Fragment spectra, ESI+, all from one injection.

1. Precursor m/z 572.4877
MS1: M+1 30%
[58.0212, 2727]  [64.9087, 3230]  [89.0896, 2815]  [233.7723, 4072]  [267.9212, 3167]  [383.3141, 10000][C23H43O4+]
Interpretation: triacylglycerol; TG 30:0; C33H62O6; [M+NH4]+. Only the total of carbons and double bonds is known. Eluted at 183 s. Collision energy 40.

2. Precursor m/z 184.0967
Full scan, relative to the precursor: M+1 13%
[67.0541, 979][C5H7+]  [72.0807, 549][C4H10N+]  [86.0964, 594][C5H12N+ (loss of C4H2O3)]  [95.0490, 2321][C6H7O+ (loss of C3H7NO2)]  [96.0806, 1206][C6H10N+ (loss of C3H4O3)]  [98.0961, 662][C6H12N+ (loss of C3H2O3)]  [102.0914, 750][C5H12NO+ (loss of C4H2O2)]  [113.0595, 485][C6H9O2+ (loss of C3H5NO)]  [113.1070, 589]  [124.0755, 10000][C7H10NO+ (loss of C2H4O2)]  [139.1227, 298]  [142.0858, 1455][C7H12NO2+ (loss of C2H2O)]  [166.0857, 1466][C9H12NO2+ (loss of H2O)]  [184.0965, 9404][precursor]
Interpretation: Composition C9H14NO3+; not identified further. Confidence 1.00. Eluted at 183 s. Collision energy 40.

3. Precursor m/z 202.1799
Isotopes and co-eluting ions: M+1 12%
[57.0701, 149]  [62.0600, 1616][C2H8NO+]  [81.0695, 175][C6H9+]  [84.0805, 279][C5H10N+ tetrahydropyridinium (piperidine type)]  [85.0646, 610][C5H9O+]  [88.0751, 114][C4H10NO+]  [102.0912, 5386][C5H12NO+]  [123.1167, 232][C9H15+ (loss of C2H9NO2)]  [146.1168, 134][C7H16NO2+ (loss of C4H8)]  [188.8997, 131]  [202.1798, 10000][precursor]
Interpretation: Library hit: 4-Hydroxy-1-(2-hydroxyethyl)-2,2,6,6-tetramethylpiperidine; C11H23NO2; [M+H]+; CC1(C)CC(O)CC(C)(C)N1CCO. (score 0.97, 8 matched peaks). Eluted at 184 s. Collision energy 40.

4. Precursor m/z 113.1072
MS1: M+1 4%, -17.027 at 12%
[56.0497, 368]  [58.0652, 362]  [70.0650, 7637][C4H8N+ (loss of C2H5N)]  [79.0540, 327]  [81.0574, 245]  [94.0653, 273]  [95.0488, 373]  [95.0602, 279]  [96.0806, 10000][C6H10N+ (loss of NH3)]  [113.1071, 6821][precursor]
Interpretation: Composition C6H13N2+; not identified further. Confidence 1.00. Eluted at 184 s. Collision energy 40.

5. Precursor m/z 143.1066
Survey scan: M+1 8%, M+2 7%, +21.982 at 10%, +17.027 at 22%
[52.9874, 1975]  [55.0544, 5166][C4H7+ (loss of C4H8O2)]  [59.0491, 4941][C3H7O+ (loss of C5H8O)]  [69.0699, 2253][C5H9+ (loss of C3H6O2)]  [71.0487, 2235][C4H7O+ (loss of C4H8O)]  [72.0806, 2372]  [83.0855, 3848][C6H11+ (loss of C2H4O2)]  [85.0649, 2430][C5H9O+ (loss of C3H6O)]  [87.1017, 1849]  [97.1012, 10000][C7H13+ (loss of CH2O2)]  [100.1120, 4150]  [107.0858, 2046][C8H11+ (loss of 2 H2O)]  [128.0614, 2045]  [143.1064, 6138][precursor]
Interpretation: Composition C8H15O2+; not identified further. Confidence 1.00. Eluted at 184 s. Collision energy 40.

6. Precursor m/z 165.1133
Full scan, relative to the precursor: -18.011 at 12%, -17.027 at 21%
[59.0606, 978][C2H7N2+]  [66.0340, 531][C4H4N+ (loss of C4H9N3)]  [83.0602, 7271][C4H7N2+ (loss of C4H6N2)]  [84.9455, 539]  [91.0542, 468]  [93.0698, 513]  [97.0885, 507]  [103.0384, 673]  [107.0604, 753][C6H7N2+ (loss of C2H6N2)]  [123.0806, 435]  [124.0868, 2585][C6H10N3+ (loss of C2H3N)]  [137.0962, 465]  [148.0869, 4287][C8H10N3+ (loss of NH3)]  [165.1137, 10000][precursor]
Interpretation: Composition C8H13N4+; not identified further. Confidence 1.00. Eluted at 184 s. Collision energy 40.

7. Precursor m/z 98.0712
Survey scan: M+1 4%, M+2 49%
[54.0339, 1417][C3H4N+ (loss of CH4N2)]  [56.0496, 636][C3H6N+ (loss of CH2N2)]  [57.0449, 1050][C2H5N2+ (loss of C2H3N)]  [70.0650, 1841]  [81.0445, 6021][C4H5N2+ (loss of NH3)]  [98.0712, 10000][precursor]
Interpretation: Likely formula C4H7N3 ([M+H]+, ion C4H8N3+). Confidence 0.97. Eluted at 184 s. Collision energy 40.

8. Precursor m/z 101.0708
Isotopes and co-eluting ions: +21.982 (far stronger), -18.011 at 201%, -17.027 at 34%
[55.0543, 2454]  [59.0605, 10000][C2H7N2+ (loss of C2H2O)]  [72.0812, 431]  [72.9943, 515]  [77.9706, 398]  [83.0492, 1216]  [101.0719, 806][precursor]
Interpretation: Likely formula C4H8N2O ([M+H]+, ion C4H9N2O+). Confidence 0.96. Eluted at 184 s. Collision energy 40.

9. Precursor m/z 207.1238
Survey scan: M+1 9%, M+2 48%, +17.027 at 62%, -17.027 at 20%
[66.0338, 390]  [73.0646, 470][C4H9O+]  [83.0601, 3123][C4H7N2+]  [84.0443, 591][C4H6NO+]  [115.9641, 825]  [124.0868, 2883][C6H10N3+ (loss of C4H5NO)]  [133.9747, 235]  [137.0953, 235]  [148.0866, 3535][C8H10N3+ (loss of C2H5NO)]  [165.1132, 10000][C8H13N4+ (loss of C2H2O)]  [166.0972, 1824][C8H12N3O+ (loss of C2H3N)]  [184.0008, 262]  [189.1642, 454]  [207.1234, 3853][precursor]
Interpretation: Composition C10H15N4O+; not identified further. Confidence 0.95. Eluted at 185 s. Collision energy 40.

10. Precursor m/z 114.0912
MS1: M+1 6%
[54.9237, 996]  [55.0543, 2795][C4H7+ (loss of C2H5NO)]  [57.0335, 1447][C3H5O+ (loss of C3H7N)]  [58.0654, 1165][C3H8N+ (loss of C3H4O)]  [69.0699, 9185][C5H9+ (loss of CH3NO)]  [70.0731, 2612]  [72.0807, 10000][C4H10N+ (loss of C2H2O)]  [73.0648, 2205][C4H9O+ (loss of C2H3N)]  [80.0574, 3430]  [97.0647, 4355][C6H9O+ (loss of NH3)]  [97.0841, 3208]
Interpretation: Composition C6H12NO+; not identified further. Confidence 1.00. Eluted at 185 s. Collision energy 40.

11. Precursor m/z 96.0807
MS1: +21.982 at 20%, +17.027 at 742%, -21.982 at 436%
[68.0495, 401][C4H6N+ (loss of C2H4)]  [68.0578, 204]  [76.9430, 176]  [79.0541, 790][C6H7+ (loss of NH3)]  [80.0491, 374][C5H6N+ (loss of CH4)]  [81.0571, 1576]  [94.0650, 251]  [96.0806, 10000][precursor]
Interpretation: Composition C6H10N+; not identified further. Confidence 1.00. Eluted at 185 s. Collision energy 40.

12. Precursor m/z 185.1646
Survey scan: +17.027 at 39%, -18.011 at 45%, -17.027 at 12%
[70.0651, 1750][C4H8N+]  [72.0807, 3569][C4H10N+]  [83.0854, 800][C6H11+]  [97.0759, 1708][C5H9N2+ (loss of C5H12O)]  [98.0962, 1365][C6H12N+ (loss of C4H9NO)]  [112.0995, 1797]  [114.0913, 4045][C6H12NO+ (loss of C4H9N)]  [124.0760, 750]  [125.0792, 1971]  [125.1073, 1234][C7H13N2+ (loss of C3H8O)]  [141.1384, 10000][C8H17N2+ (loss of C2H4O)]  [149.0708, 716]  [168.1384, 949][C10H18NO+ (loss of NH3)]  [185.1651, 4309][precursor]
Interpretation: Composition C10H21N2O+; not identified further. Confidence 0.99. Eluted at 186 s. Collision energy 40.

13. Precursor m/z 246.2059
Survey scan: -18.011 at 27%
[57.0699, 538][C4H9+]  [73.0283, 630][C3H5O2+]  [84.0806, 1021][C5H10N+]  [85.0283, 1248][C4H5O2+]  [85.0645, 1011][C5H9O+]  [86.0963, 576][C5H12N+]  [102.0911, 2052][C5H12NO+]  [106.0861, 1863][C4H12NO2+]  [129.0713, 2844]  [146.0983, 570]  [146.1177, 3057][C7H16NO2+]  [186.0933, 1017]  [228.1036, 1688]  [246.2073, 10000][precursor]
Interpretation: Composition C13H28NO3+; not identified further. Confidence 0.98. Eluted at 186 s. Collision energy 40.
Chance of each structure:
- CC1(C)CC(O)CC(C)(C)N1CCOCCO as [M+H]+ (in silico): 13%
- CC1(C)CC(O)CC(C)(C)[N+]1(CCO)CCO as [M]+: 4%
- CC1(C)CC(OCCO)CC(C)(C)N1CCO as [M+H]+: 3%
- none of these: 80%

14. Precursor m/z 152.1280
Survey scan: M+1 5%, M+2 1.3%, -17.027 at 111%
[59.0492, 10000][C3H7O+ (loss of C3H11NO2)]  [59.8867, 316]  [73.0646, 2433][C4H9O+ (loss of C2H9NO2)]  [73.9560, 316]  [89.0594, 1373][C4H9O2+ (loss of C2H9NO)]  [105.0620, 385]  [117.0908, 829][C6H13O2+ (loss of H2O + NH3)]  [135.1013, 1160][C6H15O3+ (loss of NH3)]
Interpretation: Likely formula C6H14O3 ([M+NH4]+, ion C6H18NO3+). Class: Organooxygen compounds. Confidence 0.98. Eluted at 187 s. Collision energy 40.

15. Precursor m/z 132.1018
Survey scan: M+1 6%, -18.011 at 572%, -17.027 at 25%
[70.0650, 767][C4H8N+ (loss of C2H6O2)]  [72.0805, 125]  [84.0806, 167][C5H10N+ (loss of CH4O2)]  [86.0054, 90]  [86.0599, 137]  [86.0965, 95][C5H12N+ (loss of CH2O2)]  [88.0755, 1110][C4H10NO+ (loss of C2H4O)]  [90.0551, 224]  [114.0911, 2286][C6H12NO+ (loss of H2O)]  [132.1017, 10000][precursor]
Interpretation: Tentative: 4-(2-Hydroxyethyl)morpholine (C6H13NO2, [M+H]+), C1CN(CCO)CCO1, or a close isomer. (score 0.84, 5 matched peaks). Eluted at 187 s. Collision energy 40.

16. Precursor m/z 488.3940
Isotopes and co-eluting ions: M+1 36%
[57.0701, 3582][C4H9+]  [127.1118, 2062][C8H15O+]  [169.2067, 861]  [171.9010, 816]  [327.2520, 10000][C19H35O4+]
Interpretation: Tentative composition C27H54NO6+. Eluted at 187 s. Collision energy 40.

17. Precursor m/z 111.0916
[55.0543, 1042][C4H7+ (loss of C2H4N2)]  [68.0493, 267][C4H6N+ (loss of C2H5N)]  [69.0698, 2793][C5H9+ (loss of CH2N2)]  [70.0650, 1553][C4H8N+ (loss of C2H3N)]  [82.0524, 471]  [83.0489, 266]  [83.0601, 751][C4H7N2+ (loss of C2H4)]  [91.0537, 168]  [93.0699, 565]  [94.0648, 176][C6H8N+ (loss of NH3)]  [111.0913, 10000][precursor]
Interpretation: Composition C6H11N2+; not identified further. Confidence 1.00. Eluted at 187 s. Collision energy 40.

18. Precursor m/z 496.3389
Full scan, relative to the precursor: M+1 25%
[71.0729, 608]  [86.0963, 3203][C5H12N+]  [98.9841, 886][H4O4P+]  [104.1069, 7563][C5H14NO+]  [124.9994, 2119][C2H6O4P+]  [184.0729, 10000][C5H15NO4P+]  [304.2993, 752][C21H38N+]  [340.8020, 568]  [478.3251, 912]  [496.3353, 3511][precursor]
Interpretation: Lipid: LPC 16:0 (C24H50NO7P, [M+H]+). Branching and the place of the chain on the backbone are not determined. Eluted at 187 s. Collision energy 40.

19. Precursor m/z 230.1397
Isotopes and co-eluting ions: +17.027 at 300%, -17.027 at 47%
[58.0652, 299][C3H8N+]  [85.9517, 144]  [107.0605, 396][C6H7N2+]  [124.0867, 183][C6H10N3+]  [148.0869, 2949][C8H10N3+ (loss of C4H6N2)]  [153.8207, 145]  [189.1136, 174][C10H13N4+ (loss of C2H3N)]  [210.0302, 173]  [230.1396, 10000][precursor]
Interpretation: Composition C12H16N5+; not identified further. Class: Diazines. Confidence 1.00. Eluted at 188 s. Collision energy 40.

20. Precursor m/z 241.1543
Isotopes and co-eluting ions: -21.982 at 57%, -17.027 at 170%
[125.1071, 6147][C7H13N2+]  [126.0913, 1185][C7H12NO+]  [143.0858, 494][C11H11+ (loss of CH10N2O3)]  [171.1124, 10000][C8H15N2O2+ (loss of C4H6O)]  [195.1387, 518]  [216.2371, 516]  [241.1549, 8672][precursor]
Interpretation: Composition C12H21N2O3+; not identified further. Class: Carboxylic acids and derivatives. Confidence 0.91. Eluted at 188 s. Collision energy 40.

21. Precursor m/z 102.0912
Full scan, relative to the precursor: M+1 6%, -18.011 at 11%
[56.0495, 232][C3H6N+ (loss of C2H6O)]  [57.0448, 315]  [57.0699, 225][C4H9+ (loss of CH3NO)]  [58.0652, 1104][C3H8N+ (loss of C2H4O)]  [60.0443, 321][C2H6NO+ (loss of C3H6)]  [66.0494, 181]  [74.0598, 1085][C3H8NO+ (loss of C2H4)]  [74.0964, 370][C4H12N+ (loss of CO)]  [84.0806, 4016][C5H10N+ (loss of H2O)]  [85.0281, 355]  [93.9737, 209]  [102.0911, 10000][precursor]
Interpretation: Composition C5H12NO+; not identified further. Confidence 1.00. Eluted at 188 s. Collision energy 40.

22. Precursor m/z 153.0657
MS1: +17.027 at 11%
[59.0492, 865][C3H7O+ (loss of C4H2N2O)]  [60.0527, 617]  [79.0543, 493][C6H7+ (loss of CH2N2O2)]  [81.0698, 545][C6H9+ (loss of CN2O2)]  [93.0696, 831]  [95.0491, 497][C6H7O+ (loss of CH2N2O)]  [97.0647, 511][C6H9O+ (loss of CN2O)]  [107.0600, 845][C6H7N2+ (loss of CH2O2)]  [107.0855, 717]  [109.0649, 558]  [111.0802, 616]  [135.0802, 646]  [136.0391, 1941][C7H6NO2+ (loss of NH3)]  [153.0655, 10000][precursor]
Interpretation: Composition C7H9N2O2+; not identified further. Confidence 0.99. Eluted at 188 s. Collision energy 40.
Chance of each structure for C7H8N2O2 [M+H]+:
- N1-Methyl-4-pyridone-3-carboxamide, Cn1ccc(=O)c(C(N)=O)c1: 26%
- none of these: 74%

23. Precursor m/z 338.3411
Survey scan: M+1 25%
[55.0545, 1078][C4H7+]  [57.0702, 1005][C4H9+]  [69.0699, 2249][C5H9+]  [71.0856, 1058][C5H11+]  [81.0700, 807][C6H9+]  [83.0856, 1906][C6H11+]  [93.0699, 836][C7H9+]  [95.0852, 967][C7H11+]  [97.1011, 1504][C7H13+]  [111.1168, 1020][C8H15+]  [269.1164, 701]  [303.3040, 1106][C22H39+ (loss of H2O + NH3)]  [321.3154, 1824][C22H41O+ (loss of NH3)]  [338.3403, 10000][precursor]
Interpretation: [M+H]+ of FA 22:1 amide, C22H43NO. Confidence 0.93. Eluted at 188 s. Collision energy 40.

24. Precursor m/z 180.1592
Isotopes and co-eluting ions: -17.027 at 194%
[51.9989, 3414]  [89.0596, 10000][C4H9O2+ (loss of C4H13NO)]  [107.0696, 7840][C4H11O3+ (loss of C4H11N)]  [152.1060, 6333]  [163.1333, 3780][C8H19O3+ (loss of NH3)]
Interpretation: Composition C8H22NO3+; not identified further. Confidence 1.00. Eluted at 189 s. Collision energy 40.

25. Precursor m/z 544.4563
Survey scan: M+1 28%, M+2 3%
[53.0255, 1145]  [57.0701, 4019][C4H9+]  [71.0855, 1052][C5H11+]  [95.0858, 2054][C7H11+]  [133.1356, 1190]  [355.2831, 10000][C21H39O4+]  [383.3146, 4250][C23H43O4+]  [383.4460, 1037]
Interpretation: Composition C31H62NO6+; not identified further. Class: Glycerolipids. Confidence 1.00. Eluted at 190 s. Collision energy 40.

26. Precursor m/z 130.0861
[56.0495, 305]  [57.0700, 740][C4H9+ (loss of C2H3NO2)]  [58.0652, 712][C3H8N+ (loss of C3H4O2)]  [70.0650, 1160][C4H8N+ (loss of C2H4O2)]  [74.0963, 912][C4H12N+ (loss of C2O2)]  [84.0442, 10000][C4H6NO+ (loss of C2H6O)]  [84.0807, 249]  [86.0599, 3982][C4H8NO+ (loss of C2H4O)]  [88.0755, 449][C4H10NO+ (loss of C2H2O)]  [112.0755, 870][C6H10NO+ (loss of H2O)]  [130.0860, 4385][precursor]
Interpretation: Composition C6H12NO2+; not identified further. May be an in-source fragment. Confidence 1.00. Eluted at 190 s. Collision energy 40.

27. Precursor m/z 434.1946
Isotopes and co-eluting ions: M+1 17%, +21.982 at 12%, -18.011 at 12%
[76.0212, 4900][C2H6NS+]  [84.0445, 1753][C4H6NO+]  [109.1009, 1667][C8H13+]  [127.1115, 2969][C8H15O+]  [159.0839, 10000][C8H15OS+]  [162.0216, 2410][C5H8NO3S+]  [179.0483, 2957]  [202.1255, 1985][C10H20NOS+]  [226.9102, 6860]  [287.1419, 5757][C13H23N2O3S+]  [304.2929, 4463]  [305.1512, 2720]  [329.8386, 1625]  [359.1638, 2224][C16H27N2O5S+ (loss of C2H5NO2)]
Interpretation: Likely formula C18H31N3O7S ([M+H]+, ion C18H32N3O7S+). Class: Carboxylic acids and derivatives. Confidence 0.92. Eluted at 190 s. Collision energy 40.
Chance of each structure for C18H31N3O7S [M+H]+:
- CCCCCC(=O)CCSCC(NC(=O)CCC(N)C(=O)O)C(=O)NCC(=O)O (in silico): 21%
- none of these: 79%

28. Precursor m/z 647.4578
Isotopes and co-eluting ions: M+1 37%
[57.0701, 1376][C4H9+]  [86.9858, 613]  [95.0494, 659]  [147.1171, 2368][C11H15+]  [200.0077, 616]  [226.8904, 2012]  [226.9237, 729]  [235.0521, 2659][C12H12O3P+]  [291.1143, 1893][C16H20O3P+]  [304.2763, 811]  [347.1750, 1187]  [441.2916, 815]  [469.1988, 673]  [647.4573, 10000][precursor]
Interpretation: Likely formula C42H63O3P ([M+H]+, ion C42H64O3P+). Class: Benzene and substituted derivatives. Confidence 0.91. Eluted at 190 s. Collision energy 40.
Chance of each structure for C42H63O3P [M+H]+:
- Irgafos 168, CC(C)(C)c1ccc(OP(Oc2ccc(C(C)(C)C)cc2C(C)(C)C)Oc2ccc(C(C)(C)C)cc2C(C)(C)C)c(C(C)(C)C)c1: 29%
- tris(3,5-ditert-butylphenyl) phosphite, CC(C)(C)c1cc(OP(Oc2cc(C(C)(C)C)cc(C(C)(C)C)c2)Oc2cc(C(C)(C)C)cc(C(C)(C)C)c2)cc(C(C)(C)C)c1: 14%
- tris(2,3-ditert-butylphenyl) phosphite, CC(C)(C)c1cccc(OP(Oc2cccc(C(C)(C)C)c2C(C)(C)C)Oc2cccc(C(C)(C)C)c2C(C)(C)C)c1C(C)(C)C: 6%
- tris(2,5-ditert-butylphenyl) phosphite, CC(C)(C)c1ccc(C(C)(C)C)c(OP(Oc2cc(C(C)(C)C)ccc2C(C)(C)C)Oc2cc(C(C)(C)C)ccc2C(C)(C)C)c1: 5%
- tris(2,6-ditert-butylphenyl) phosphite, CC(C)(C)c1cccc(C(C)(C)C)c1OP(Oc1c(C(C)(C)C)cccc1C(C)(C)C)Oc1c(C(C)(C)C)cccc1C(C)(C)C: 4%
- none of these: 42%

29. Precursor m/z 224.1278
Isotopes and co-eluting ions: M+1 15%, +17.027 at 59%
[58.0652, 922][C3H8N+]  [60.0808, 369][C3H10N+]  [79.0542, 1555][C6H7+]  [91.0540, 1031][C7H7+]  [93.0698, 4153][C7H9+]  [103.0544, 366][C8H7+]  [119.0487, 582][C8H7O+]  [121.0648, 1735][C8H9O+]  [136.0754, 508][C8H10NO+ (loss of C4H8O2)]  [149.0229, 604]  [150.0264, 1381]  [165.0545, 3721][C9H9O3+ (loss of C3H9N)]  [178.0573, 439]  [224.1278, 10000][precursor]
Interpretation: Composition C12H18NO3+; not identified further. Confidence 1.00. Eluted at 191 s. Collision energy 40.
Chance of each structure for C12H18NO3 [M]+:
- tyrosine betaine, C[N+](C)(C)C(Cc1ccc(O)cc1)C(=O)O: 10%
- C[N+](C)(C)CC(OC(=O)O)c1ccccc1 (in silico): 5%
- none of these: 85%

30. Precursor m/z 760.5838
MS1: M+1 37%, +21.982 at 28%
[60.0809, 305]  [86.0963, 2230][C5H12N+]  [98.9841, 236]  [124.9996, 1847][C2H6O4P+]  [184.0732, 10000][C5H15NO4P+]  [760.5851, 885][precursor]
Interpretation: [M+H]+ of PC 34:1, C42H82NO8P (rule-based lipid annotation). Eluted at 191 s. Collision energy 40.

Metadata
Instrument: Thermo Q Exactive HF-X Orbitrap
Run type: pooled QC
Method: data-dependent MS/MS, positive mode
Sample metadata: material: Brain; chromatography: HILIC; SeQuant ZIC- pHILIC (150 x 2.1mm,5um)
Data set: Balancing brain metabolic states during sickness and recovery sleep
